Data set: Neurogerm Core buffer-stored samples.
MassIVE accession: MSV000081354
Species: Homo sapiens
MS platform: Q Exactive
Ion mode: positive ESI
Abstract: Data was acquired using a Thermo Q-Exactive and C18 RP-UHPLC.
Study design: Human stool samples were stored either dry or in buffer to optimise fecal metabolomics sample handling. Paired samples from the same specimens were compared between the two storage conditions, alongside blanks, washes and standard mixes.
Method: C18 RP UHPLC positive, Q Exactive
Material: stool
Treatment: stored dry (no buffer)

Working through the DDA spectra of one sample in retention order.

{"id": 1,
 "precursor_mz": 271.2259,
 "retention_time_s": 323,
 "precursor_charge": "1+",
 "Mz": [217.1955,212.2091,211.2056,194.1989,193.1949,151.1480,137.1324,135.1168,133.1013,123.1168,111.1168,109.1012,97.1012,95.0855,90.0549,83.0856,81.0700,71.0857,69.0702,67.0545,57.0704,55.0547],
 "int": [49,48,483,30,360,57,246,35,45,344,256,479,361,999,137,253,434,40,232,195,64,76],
 "label": ["C16H25+ (loss of 3 H2O)","","C14H27O+ (loss of C2H4O2)","","C14H25+ (loss of C2H6O3)","C11H19+ (loss of C5H12O3)","C10H17+ (loss of C6H14O3)","","C10H13+ (loss of C6H18O3)","C9H15+ (loss of C7H16O3)","C8H15+ (loss of C8H16O3)","C8H13+ (loss of C8H18O3)","C7H13+ (loss of C9H18O3)","C7H11+ (loss of C9H20O3)","","C6H11+ (loss of C10H20O3)","C6H9+ (loss of C10H22O3)","","C5H9+","C5H7+","C4H9+","C4H7+"]}
-> The ion is C16H31O3+. (p = 1.00)

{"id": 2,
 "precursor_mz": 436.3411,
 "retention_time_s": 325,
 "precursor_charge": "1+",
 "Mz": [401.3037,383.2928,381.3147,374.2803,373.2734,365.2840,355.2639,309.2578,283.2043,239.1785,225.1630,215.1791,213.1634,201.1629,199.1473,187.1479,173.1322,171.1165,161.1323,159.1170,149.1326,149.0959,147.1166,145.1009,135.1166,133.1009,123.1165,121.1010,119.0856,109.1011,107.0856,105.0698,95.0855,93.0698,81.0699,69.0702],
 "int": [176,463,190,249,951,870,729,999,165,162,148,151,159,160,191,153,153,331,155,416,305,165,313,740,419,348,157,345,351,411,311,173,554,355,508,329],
 "label": ["C26H41O3+ (loss of H2O + NH3)","C26H39O2+ (loss of 2 H2O + NH3)","","","C24H37O3+ (loss of C2H9NO)","C26H37O+ (loss of H9NO3)","C24H35O2+ (loss of C2H11NO2)","C23H33+ (loss of C3H13NO4)","","C18H23+ (loss of C8H23NO4)","","C16H23+","C16H21+","C15H21+","C15H19+","C14H19+","C13H17+","C13H15+","C12H17+","C12H15+","C11H17+","","C11H15+","C11H13+","C10H15+","C10H13+","C9H15+","C9H13+","C9H11+","C8H13+","C8H11+","C8H9+","C7H11+","C7H9+","C6H9+","C5H9+"]}
-> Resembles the [M+NH4]+ spectrum of 12-Ketolithocholic acid (CC(CCC(=O)O)C1CCC2C3CCC4CC(O)CCC4(C)C3CC(=O)C12C, m/z 408.3108); the precursor differs by +C2H4. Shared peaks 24, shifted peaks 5. That gives C26H42O4 ([M+NH4]+). The formula is firmer than the structure.

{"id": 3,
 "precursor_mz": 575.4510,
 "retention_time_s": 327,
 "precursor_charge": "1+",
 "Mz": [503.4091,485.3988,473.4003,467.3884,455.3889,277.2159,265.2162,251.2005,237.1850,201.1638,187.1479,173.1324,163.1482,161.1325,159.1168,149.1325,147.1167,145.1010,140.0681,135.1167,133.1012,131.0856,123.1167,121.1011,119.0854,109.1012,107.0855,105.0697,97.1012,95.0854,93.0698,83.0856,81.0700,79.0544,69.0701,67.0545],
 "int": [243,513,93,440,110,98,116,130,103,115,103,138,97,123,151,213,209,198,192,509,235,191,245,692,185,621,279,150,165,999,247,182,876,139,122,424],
 "label": ["C32H55O4+ (loss of H8O4)","C32H53O3+ (loss of H10O5)","C31H53O3+ (loss of CH10O5)","","C31H51O2+ (loss of CH12O6)","C18H29O2+","C17H29O2+","C16H27O2+","C15H25O2+","C15H21+","C14H19+","C13H17+","C12H19+","C12H17+","C12H15+","C11H17+","C11H15+","C11H13+","","C10H15+","C10H13+","C10H11+","C9H15+","C9H13+","C9H11+","C8H13+","C8H11+","C8H9+","C7H13+","C7H11+","C7H9+","C6H11+","C6H9+","C6H7+","C5H9+","C5H7+"]}
-> Likely formula C32H62O8 ([M+H]+, ion C32H63O8+). (p = 0.92)
